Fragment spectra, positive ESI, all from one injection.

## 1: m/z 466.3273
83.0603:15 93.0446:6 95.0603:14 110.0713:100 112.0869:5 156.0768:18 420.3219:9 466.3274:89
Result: The ion is C25H44N3O5+. Retention time: 5.4 min.
Annotated peaks: 466.3274 C25H44N3O5+ precursor | 420.3219 C24H42N3O3+ | 156.0768 C6H10N3O2+ | 112.0869 C5H10N3+ | 110.0713 C5H8N3+ | 95.0603 C5H7N2+ | 93.0446 C5H5N2+ | 83.0603 C4H7N2+

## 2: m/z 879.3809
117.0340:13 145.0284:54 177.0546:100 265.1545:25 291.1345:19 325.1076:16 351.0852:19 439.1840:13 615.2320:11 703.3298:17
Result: C48H55N4O12+; most likely C48H54N4O12 as [M+H]+. No structure assigned. Retention time: 5.3 min.
Annotated peaks: 615.2320 C34H35N2O9+ | 439.1840 C21H29NO9+• | 291.1345 C15H19N2O4+ | 265.1545 C14H21N2O3+ | 177.0546 C10H9O3+ | 145.0284 C9H5O2+ | 117.0340 C8H5O+
Possible structures for C48H54N4O12 [M+H]+ (probability): COc1cc(C=CC(=O)NCCCCNC(=O)C=Cc2cc(OC)c3c(c2)C(C(=O)NCCCCNC(=O)C=Cc2ccc(O)c(OC)c2)C(c2ccc(O)c(OC)c2)O3)ccc1O (in silico) 0.14 | none of these 0.86

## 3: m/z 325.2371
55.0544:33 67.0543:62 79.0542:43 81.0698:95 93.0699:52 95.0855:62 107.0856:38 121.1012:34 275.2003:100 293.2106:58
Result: The ion is C19H33O4+. Retention time: 6.0 min.
Annotated peaks: 293.2106 C18H29O3+ | 275.2003 C18H27O2+ | 121.1012 C9H13+ | 107.0856 C8H11+ | 95.0855 C7H11+ | 93.0699 C7H9+ | 81.0698 C6H9+ | 79.0542 C6H7+ | 67.0543 C5H7+ | 55.0544 C4H7+

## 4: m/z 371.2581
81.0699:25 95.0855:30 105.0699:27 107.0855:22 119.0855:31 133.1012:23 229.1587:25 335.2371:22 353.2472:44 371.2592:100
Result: Tentative composition C24H35O3+. May be an in-source fragment. Retention time: 5.3 min.
Annotated peaks: 371.2592 C24H35O3+ precursor | 353.2472 C24H33O2+ | 335.2371 C24H31O+ | 229.1587 C16H21O+ | 133.1012 C10H13+ | 119.0855 C9H11+ | 107.0855 C8H11+ | 105.0699 C8H9+ | 95.0855 C7H11+ | 81.0699 C6H9+

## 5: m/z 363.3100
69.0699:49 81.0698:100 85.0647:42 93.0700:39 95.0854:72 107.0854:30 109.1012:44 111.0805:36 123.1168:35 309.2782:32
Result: C20H43O5+; most likely C20H42O5 as [M+H]+. No structure assigned. Retention time: 5.2 min.
Annotated peaks: 309.2782 C20H37O2+ | 123.1168 C9H15+ | 111.0805 C7H11O+ | 109.1012 C8H13+ | 107.0854 C8H11+ | 95.0854 C7H11+ | 93.0700 C7H9+ | 85.0647 C5H9O+ | 81.0698 C6H9+ | 69.0699 C5H9+

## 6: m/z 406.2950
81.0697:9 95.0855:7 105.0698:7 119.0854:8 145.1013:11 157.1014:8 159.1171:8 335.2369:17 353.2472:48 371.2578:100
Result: The ion is C24H40NO4+. Likely class: Steroids and steroid derivatives. Retention time: 5.4 min.
Annotated peaks: 371.2578 C24H35O3+ | 353.2472 C24H33O2+ | 335.2369 C24H31O+ | 159.1171 C12H15+ | 157.1014 C12H13+ | 145.1013 C11H13+ | 119.0854 C9H11+ | 105.0698 C8H9+ | 95.0855 C7H11+ | 81.0697 C6H9+

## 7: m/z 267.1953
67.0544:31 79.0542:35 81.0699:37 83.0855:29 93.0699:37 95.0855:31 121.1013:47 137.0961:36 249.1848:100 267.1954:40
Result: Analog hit: FA 18:2;O3 | [M+H-2H2O]+ | delta -26.0157 | -C2H2. Ion formula C16H27O3+. Treat the relationship as a lead only. Retention time: 5.5 min.
Annotated peaks: 267.1954 C16H27O3+ precursor | 249.1848 C16H25O2+ | 137.0961 C9H13O+ | 121.1013 C9H13+ | 95.0855 C7H11+ | 93.0699 C7H9+ | 83.0855 C6H11+ | 81.0699 C6H9+ | 79.0542 C6H7+ | 67.0544 C5H7+

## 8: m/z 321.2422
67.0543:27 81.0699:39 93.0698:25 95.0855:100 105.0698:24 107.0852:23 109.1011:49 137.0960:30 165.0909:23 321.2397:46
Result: The ion is C20H33O3+. Retention time: 5.9 min.
Annotated peaks: 321.2397 C20H33O3+ precursor | 165.0909 C10H13O2+ | 137.0960 C9H13O+ | 109.1011 C8H13+ | 107.0852 C8H11+ | 105.0698 C8H9+ | 95.0855 C7H11+ | 93.0698 C7H9+ | 81.0699 C6H9+ | 67.0543 C5H7+

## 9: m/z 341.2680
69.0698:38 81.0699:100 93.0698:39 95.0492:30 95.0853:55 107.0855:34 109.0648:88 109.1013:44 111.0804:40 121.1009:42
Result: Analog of FA 18:1;O2; mass difference +26.0157, +C2H2. Likely C20H36O4, observed as [M+H]+. The formula is firmer than the structure. Retention time: 5.3 min.
Annotated peaks: 121.1009 C9H13+ | 111.0804 C7H11O+ | 109.1013 C8H13+ | 109.0648 C7H9O+ | 107.0855 C8H11+ | 95.0853 C7H11+ | 95.0492 C6H7O+ | 93.0698 C7H9+ | 81.0699 C6H9+ | 69.0698 C5H9+

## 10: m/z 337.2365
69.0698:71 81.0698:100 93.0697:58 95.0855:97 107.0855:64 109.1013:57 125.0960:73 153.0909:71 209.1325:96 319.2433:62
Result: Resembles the [M+H-H2O]+ spectrum of FA 18:3;O2 (m/z 293.2111); the precursor differs by +C2H4O. Ion formula C20H33O4+. Treat the relationship as a lead only. Retention time: 5.6 min.
Annotated peaks: 153.0909 C9H13O2+ | 125.0960 C8H13O+ | 109.1013 C8H13+ | 107.0855 C8H11+ | 95.0855 C7H11+ | 93.0697 C7H9+ | 81.0698 C6H9+ | 69.0698 C5H9+

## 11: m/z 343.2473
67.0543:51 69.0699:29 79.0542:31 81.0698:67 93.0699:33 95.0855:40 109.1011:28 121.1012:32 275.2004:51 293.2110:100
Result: Level 3: related to the [M+H]+ ion of methyl (2E,6E,10R)-10,11-dihydroxy-3,7,11-trimethyldodeca-2,6-dienoate, COC(=O)C=C(C)CCC=C(C)CCC(O)C(C)(C)O, with +C3H6O (+58.0419 Da). Ion C19H35O5+, neutral C19H34O5. The formula is firmer than the structure. Retention time: 6.0 min.
Annotated peaks: 293.2110 C18H29O3+ | 275.2004 C18H27O2+ | 121.1012 C9H13+ | 109.1011 C8H13+ | 95.0855 C7H11+ | 93.0699 C7H9+ | 81.0698 C6H9+ | 79.0542 C6H7+ | 69.0699 C5H9+ | 67.0543 C5H7+

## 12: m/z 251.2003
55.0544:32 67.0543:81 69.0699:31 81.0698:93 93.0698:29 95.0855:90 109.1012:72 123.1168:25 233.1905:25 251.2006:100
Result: The ion is C16H27O2+. Likely class: Fatty Acyls. Retention time: 5.8 min.
Annotated peaks: 251.2006 C16H27O2+ precursor | 233.1905 C16H25O+ | 123.1168 C9H15+ | 109.1012 C8H13+ | 95.0855 C7H11+ | 93.0698 C7H9+ | 81.0698 C6H9+ | 69.0699 C5H9+ | 67.0543 C5H7+ | 55.0544 C4H7+

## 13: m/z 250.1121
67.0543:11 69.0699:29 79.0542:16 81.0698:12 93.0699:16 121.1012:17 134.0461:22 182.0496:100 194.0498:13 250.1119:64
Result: The ion is C11H16N5S+. Retention time: 5.5 min.
Annotated peaks: 250.1119 C11H16N5S+ precursor | 194.0498 C7H8N5S+ | 182.0496 C6H8N5S+ | 134.0461 C5H4N5+ | 93.0699 C7H9+ | 81.0698 C6H9+ | 79.0542 C6H7+ | 69.0699 C5H9+ | 67.0543 C5H7+

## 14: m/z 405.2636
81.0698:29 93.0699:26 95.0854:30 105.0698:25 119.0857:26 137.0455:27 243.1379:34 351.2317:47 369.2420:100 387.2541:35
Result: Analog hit: cholic acid | CC(CCC(=O)O)C1CCC2C3C(O)CC4CC(O)CCC4(C)C3CC(O)C12C | [M+H-H2O]+ | delta +13.9793 | +O -H2. That gives C24H37O5+. The formula is firmer than the structure. Retention time: 5.7 min.
Annotated peaks: 387.2541 C24H35O4+ | 369.2420 C24H33O3+ | 351.2317 C24H31O2+ | 119.0857 C9H11+ | 105.0698 C8H9+ | 95.0854 C7H11+ | 93.0699 C7H9+ | 81.0698 C6H9+

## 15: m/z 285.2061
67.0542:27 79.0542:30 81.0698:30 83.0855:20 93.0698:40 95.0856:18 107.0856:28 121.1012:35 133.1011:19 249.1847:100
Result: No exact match. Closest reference: FA 18:2;O3 ([M+H-H2O]+ 311.2217), shifted by -26.0157 (-C2H2). Ion formula C16H29O4+. The scaffold is a hypothesis. Retention time: 5.5 min.
Annotated peaks: 249.1847 C16H25O2+ | 133.1011 C10H13+ | 121.1012 C9H13+ | 107.0856 C8H11+ | 95.0856 C7H11+ | 93.0698 C7H9+ | 83.0855 C6H11+ | 81.0698 C6H9+ | 79.0542 C6H7+ | 67.0542 C5H7+

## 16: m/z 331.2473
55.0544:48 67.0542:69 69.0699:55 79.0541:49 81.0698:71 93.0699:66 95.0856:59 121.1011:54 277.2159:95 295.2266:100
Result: C18H35O5+; most likely C18H34O5 as [M+H]+. No structure assigned. Retention time: 5.7 min.
Annotated peaks: 295.2266 C18H31O3+ | 277.2159 C18H29O2+ | 121.1011 C9H13+ | 95.0856 C7H11+ | 93.0699 C7H9+ | 81.0698 C6H9+ | 79.0541 C6H7+ | 69.0699 C5H9+ | 67.0542 C5H7+ | 55.0544 C4H7+

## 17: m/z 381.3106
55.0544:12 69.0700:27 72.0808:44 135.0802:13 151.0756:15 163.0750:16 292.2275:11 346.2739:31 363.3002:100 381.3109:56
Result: Tentative composition C22H41N2O3+. Retention time: 5.8 min.
Annotated peaks: 381.3109 C22H41N2O3+ precursor | 363.3002 C22H39N2O2+ | 346.2739 C22H36NO2+ | 292.2275 C18H30NO2+ | 163.0750 C10H11O2+ | 151.0756 C9H11O2+ | 135.0802 C9H11O+ | 72.0808 C4H10N+ | 69.0700 C5H9+ | 55.0544 C4H7+

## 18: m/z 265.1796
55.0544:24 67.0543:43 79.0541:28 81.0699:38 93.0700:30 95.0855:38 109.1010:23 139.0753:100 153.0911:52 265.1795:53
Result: The ion is C16H25O3+. Retention time: 5.6 min.
Annotated peaks: 265.1795 C16H25O3+ precursor | 153.0911 C9H13O2+ | 139.0753 C8H11O2+ | 109.1010 C8H13+ | 95.0855 C7H11+ | 93.0700 C7H9+ | 81.0699 C6H9+ | 79.0541 C6H7+ | 67.0543 C5H7+ | 55.0544 C4H7+

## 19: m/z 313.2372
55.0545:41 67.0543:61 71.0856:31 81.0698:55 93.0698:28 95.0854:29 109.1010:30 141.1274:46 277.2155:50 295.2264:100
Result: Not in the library, but it fragments like FA 18:2;O offset by +15.9949 = +O. So [M+H]+ of C18H32O4. Probably an extra oxygen (hydroxylated or oxidized form); the site is not known. Treat the relationship as a lead only. Retention time: 5.9 min.
Annotated peaks: 295.2264 C18H31O3+ | 277.2155 C18H29O2+ | 109.1010 C8H13+ | 95.0854 C7H11+ | 93.0698 C7H9+ | 81.0698 C6H9+ | 71.0856 C5H11+ | 67.0543 C5H7+ | 55.0545 C4H7+

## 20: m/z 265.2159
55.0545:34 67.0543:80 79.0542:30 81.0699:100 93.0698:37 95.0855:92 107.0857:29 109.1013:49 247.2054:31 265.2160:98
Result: The ion is C17H29O2+. Likely class: Fatty Acyls. Retention time: 5.4 min.
Annotated peaks: 265.2160 C17H29O2+ precursor | 247.2054 C17H27O+ | 109.1013 C8H13+ | 107.0857 C8H11+ | 95.0855 C7H11+ | 93.0698 C7H9+ | 81.0699 C6H9+ | 79.0542 C6H7+ | 67.0543 C5H7+ | 55.0545 C4H7+

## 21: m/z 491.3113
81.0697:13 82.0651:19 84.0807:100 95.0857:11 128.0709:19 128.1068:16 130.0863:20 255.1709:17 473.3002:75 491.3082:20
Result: The ion is C27H43N2O6+. Retention time: 5.7 min.
Annotated peaks: 491.3082 C27H43N2O6+ precursor | 473.3002 C27H41N2O5+ | 255.1709 C13H23N2O3+ | 130.0863 C6H12NO2+ | 128.1068 C7H14NO+ | 128.0709 C6H10NO2+ | 95.0857 C7H11+ | 84.0807 C5H10N+ | 82.0651 C5H8N+ | 81.0697 C6H9+

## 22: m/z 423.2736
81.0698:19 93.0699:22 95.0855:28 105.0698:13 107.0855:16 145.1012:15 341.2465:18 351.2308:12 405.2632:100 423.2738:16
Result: C24H39O6+; most likely C24H38O6 as [M+H]+. No structure assigned. Retention time: 5.9 min.
Annotated peaks: 423.2738 C24H39O6+ precursor | 405.2632 C24H37O5+ | 351.2308 C24H31O2+ | 341.2465 C23H33O2+ | 145.1012 C11H13+ | 107.0855 C8H11+ | 105.0698 C8H9+ | 95.0855 C7H11+ | 93.0699 C7H9+ | 81.0698 C6H9+

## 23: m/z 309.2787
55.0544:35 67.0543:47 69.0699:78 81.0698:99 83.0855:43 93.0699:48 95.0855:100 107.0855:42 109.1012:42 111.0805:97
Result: The ion is C20H37O2+. Likely class: Fatty Acyls. Retention time: 6.0 min.
Annotated peaks: 111.0805 C7H11O+ | 109.1012 C8H13+ | 107.0855 C8H11+ | 95.0855 C7H11+ | 93.0699 C7H9+ | 83.0855 C6H11+ | 81.0698 C6H9+ | 69.0699 C5H9+ | 67.0543 C5H7+ | 55.0544 C4H7+

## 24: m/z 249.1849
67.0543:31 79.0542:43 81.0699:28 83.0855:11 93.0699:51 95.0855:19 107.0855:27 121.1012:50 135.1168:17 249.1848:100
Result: The ion is C16H25O2+. Retention time: 5.5 min.
Annotated peaks: 249.1848 C16H25O2+ precursor | 135.1168 C10H15+ | 121.1012 C9H13+ | 107.0855 C8H11+ | 95.0855 C7H11+ | 93.0699 C7H9+ | 83.0855 C6H11+ | 81.0699 C6H9+ | 79.0542 C6H7+ | 67.0543 C5H7+

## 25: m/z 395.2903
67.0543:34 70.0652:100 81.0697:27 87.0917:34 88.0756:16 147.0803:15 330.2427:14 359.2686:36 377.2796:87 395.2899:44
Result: C22H39N2O4+; most likely C22H38N2O4 as [M+H]+. No structure assigned. Retention time: 5.5 min.
Annotated peaks: 395.2899 C22H39N2O4+ precursor | 377.2796 C22H37N2O3+ | 359.2686 C22H35N2O2+ | 330.2427 C21H32NO2+ | 147.0803 C10H11O+ | 88.0756 C4H10NO+ | 87.0917 C4H11N2+ | 81.0697 C6H9+ | 70.0652 C4H8N+ | 67.0543 C5H7+

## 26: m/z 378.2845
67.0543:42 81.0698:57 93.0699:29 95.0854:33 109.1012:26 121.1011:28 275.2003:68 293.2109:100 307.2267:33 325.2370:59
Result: C19H40NO6+; most likely C19H36O6 as [M+NH4]+. No structure assigned. Likely class: Fatty Acyls. Retention time: 6.0 min.
Annotated peaks: 325.2370 C19H33O4+ | 307.2267 C19H31O3+ | 293.2109 C18H29O3+ | 275.2003 C18H27O2+ | 121.1011 C9H13+ | 109.1012 C8H13+ | 95.0854 C7H11+ | 93.0699 C7H9+ | 81.0698 C6H9+ | 67.0543 C5H7+

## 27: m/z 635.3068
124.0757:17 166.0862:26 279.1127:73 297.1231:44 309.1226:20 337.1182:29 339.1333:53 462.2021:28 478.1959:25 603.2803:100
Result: C34H43N4O8+; most likely C34H42N4O8 as [M+H]+. No structure assigned. Likely class: Tetrapyrroles and derivatives. Retention time: 5.2 min.
Annotated peaks: 603.2803 C33H39N4O7+ | 478.1959 C26H28N3O6+ | 462.2021 C26H28N3O5+ | 339.1333 C19H19N2O4+ | 337.1182 C19H17N2O4+ | 309.1226 C18H17N2O3+ | 297.1231 C17H17N2O3+ | 279.1127 C17H15N2O2+ | 166.0862 C9H12NO2+ | 124.0757 C7H10NO+
Possible structures for C34H42N4O8 [M+H]+ (probability): CCC1=C(C)C(=O)NC1Cc1[nH]c2c(c1C)C(=O)C(C(=O)OC)C2c1[nH]c(CC2NC(=O)C(CCO)=C2C)c(C)c1CCC(=O)O (in silico) 0.07 | C=CC1=C(C)C(Cc2[nH]c(C3c4[nH]c(CC5NC(=O)C(C)C5CCO)c(C)c4C(=O)C3C(=O)OC)c(CCC(=O)O)c2C)NC1=O (in silico) 0.03 | none of these 0.90

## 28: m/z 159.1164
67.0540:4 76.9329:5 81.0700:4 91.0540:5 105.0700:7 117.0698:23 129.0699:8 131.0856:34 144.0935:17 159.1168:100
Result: The ion is C12H15+. Retention time: 5.6 min.
Annotated peaks: 159.1168 C12H15+ precursor | 144.0935 C11H12+• | 131.0856 C10H11+ | 129.0699 C10H9+ | 117.0698 C9H9+ | 105.0700 C8H9+ | 91.0540 C7H7+ | 81.0700 C6H9+ | 67.0540 C5H7+

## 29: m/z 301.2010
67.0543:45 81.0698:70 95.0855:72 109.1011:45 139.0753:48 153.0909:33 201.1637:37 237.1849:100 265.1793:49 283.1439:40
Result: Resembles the [M+H]+ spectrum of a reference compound (O=C(O)CCCCCCCCCCC(=O)CCCCC(=O)O, m/z 315.2166); the precursor differs by -CH2. So [M+H]+ of C16H28O5. Treat the relationship as a lead only. Retention time: 5.6 min.
Annotated peaks: 265.1793 C16H25O3+ | 237.1849 C15H25O2+ | 201.1637 C15H21+ | 109.1011 C8H13+ | 95.0855 C7H11+ | 81.0698 C6H9+ | 67.0543 C5H7+

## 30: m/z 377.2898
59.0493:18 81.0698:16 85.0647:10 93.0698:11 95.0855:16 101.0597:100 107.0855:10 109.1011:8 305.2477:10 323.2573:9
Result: C20H41O6+; most likely C20H40O6 as [M+H]+. No structure assigned. Retention time: 5.2 min.
Annotated peaks: 323.2573 C20H35O3+ | 305.2477 C20H33O2+ | 109.1011 C8H13+ | 107.0855 C8H11+ | 101.0597 C5H9O2+ | 95.0855 C7H11+ | 93.0698 C7H9+ | 85.0647 C5H9O+ | 81.0698 C6H9+ | 59.0493 C3H7O+

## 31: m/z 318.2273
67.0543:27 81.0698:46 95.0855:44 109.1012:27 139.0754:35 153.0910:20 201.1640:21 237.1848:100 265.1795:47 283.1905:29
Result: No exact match. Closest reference: Nephrosteranic acid, CCCCCCCCCCCC1OC(=O)C(C)C1C(=O)O ([M+NH4]+ 316.2482), shifted by +1.9793 (+O -CH2). So [M+NH4]+ of C16H28O5. The formula is firmer than the structure. Retention time: 5.6 min.
Annotated peaks: 283.1905 C16H27O4+ | 265.1795 C16H25O3+ | 237.1848 C15H25O2+ | 139.0754 C8H11O2+ | 109.1012 C8H13+ | 95.0855 C7H11+ | 81.0698 C6H9+ | 67.0543 C5H7+

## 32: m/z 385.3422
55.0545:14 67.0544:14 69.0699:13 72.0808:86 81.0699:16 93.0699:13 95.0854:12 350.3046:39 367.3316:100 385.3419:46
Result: C22H45N2O3+; most likely C22H44N2O3 as [M+H]+. No structure assigned. Likely class: Fatty Acyls. Retention time: 5.9 min.
Annotated peaks: 385.3419 C22H45N2O3+ precursor | 367.3316 C22H43N2O2+ | 350.3046 C22H40NO2+ | 95.0854 C7H11+ | 93.0699 C7H9+ | 81.0699 C6H9+ | 72.0808 C4H10N+ | 69.0699 C5H9+ | 67.0544 C5H7+ | 55.0545 C4H7+

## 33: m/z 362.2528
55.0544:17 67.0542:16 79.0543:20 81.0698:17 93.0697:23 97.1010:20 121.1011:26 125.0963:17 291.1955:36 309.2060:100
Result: C18H36NO6+; most likely C18H32O6 as [M+NH4]+. No structure assigned. Retention time: 5.5 min.
Annotated peaks: 309.2060 C18H29O4+ | 291.1955 C18H27O3+ | 125.0963 C8H13O+ | 121.1011 C9H13+ | 97.1010 C7H13+ | 93.0697 C7H9+ | 81.0698 C6H9+ | 79.0543 C6H7+ | 67.0542 C5H7+ | 55.0544 C4H7+

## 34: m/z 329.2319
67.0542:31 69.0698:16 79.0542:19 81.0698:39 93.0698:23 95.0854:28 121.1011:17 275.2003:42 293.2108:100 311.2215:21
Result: The ion is C18H33O5+. Likely class: Fatty Acyls. Retention time: 5.3 min.
Annotated peaks: 311.2215 C18H31O4+ | 293.2108 C18H29O3+ | 275.2003 C18H27O2+ | 121.1011 C9H13+ | 95.0854 C7H11+ | 93.0698 C7H9+ | 81.0698 C6H9+ | 79.0542 C6H7+ | 69.0698 C5H9+ | 67.0542 C5H7+

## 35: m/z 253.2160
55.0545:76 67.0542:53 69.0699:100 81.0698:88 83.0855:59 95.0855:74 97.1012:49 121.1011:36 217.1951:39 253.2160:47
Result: The ion is C16H29O2+. Likely class: Fatty Acyls. Retention time: 5.6 min.
Annotated peaks: 253.2160 C16H29O2+ precursor | 217.1951 C16H25+ | 121.1011 C9H13+ | 97.1012 C7H13+ | 95.0855 C7H11+ | 83.0855 C6H11+ | 81.0698 C6H9+ | 69.0699 C5H9+ | 67.0542 C5H7+ | 55.0545 C4H7+

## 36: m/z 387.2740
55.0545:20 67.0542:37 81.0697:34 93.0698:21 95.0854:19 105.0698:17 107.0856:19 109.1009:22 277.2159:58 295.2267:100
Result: C21H39O6+; most likely C21H38O6 as [M+H]+. No structure assigned. Retention time: 5.7 min.
Annotated peaks: 295.2267 C18H31O3+ | 277.2159 C18H29O2+ | 109.1009 C8H13+ | 107.0856 C8H11+ | 105.0698 C8H9+ | 95.0854 C7H11+ | 93.0698 C7H9+ | 81.0697 C6H9+ | 67.0542 C5H7+ | 55.0545 C4H7+

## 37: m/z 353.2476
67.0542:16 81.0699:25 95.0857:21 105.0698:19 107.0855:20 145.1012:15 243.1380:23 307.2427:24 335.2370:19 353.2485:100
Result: The ion is C24H33O2+. Likely class: Steroids and steroid derivatives. Retention time: 5.3 min.
Annotated peaks: 353.2485 C24H33O2+ precursor | 335.2370 C24H31O+ | 307.2427 C23H31+ | 243.1380 C16H19O2+ | 145.1012 C11H13+ | 107.0855 C8H11+ | 105.0698 C8H9+ | 95.0857 C7H11+ | 81.0699 C6H9+ | 67.0542 C5H7+

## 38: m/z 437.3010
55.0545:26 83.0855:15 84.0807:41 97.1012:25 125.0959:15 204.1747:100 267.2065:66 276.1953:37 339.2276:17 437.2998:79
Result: C24H41N2O5+; most likely C24H40N2O5 as [M+H]+. No structure assigned. Retention time: 5.9 min.
Annotated peaks: 437.2998 C24H41N2O5+ precursor | 339.2276 C18H31N2O4+ | 276.1953 C17H26NO2+ | 267.2065 C15H27N2O2+ | 204.1747 C14H22N+ | 125.0959 C8H13O+ | 97.1012 C7H13+ | 84.0807 C5H10N+ | 83.0855 C6H11+ | 55.0545 C4H7+

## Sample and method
Organism: Mus musculus
Instrument: Q Exactive
Sample: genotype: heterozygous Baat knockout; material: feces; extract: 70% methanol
Study: BAAT knockout mouse metabolome
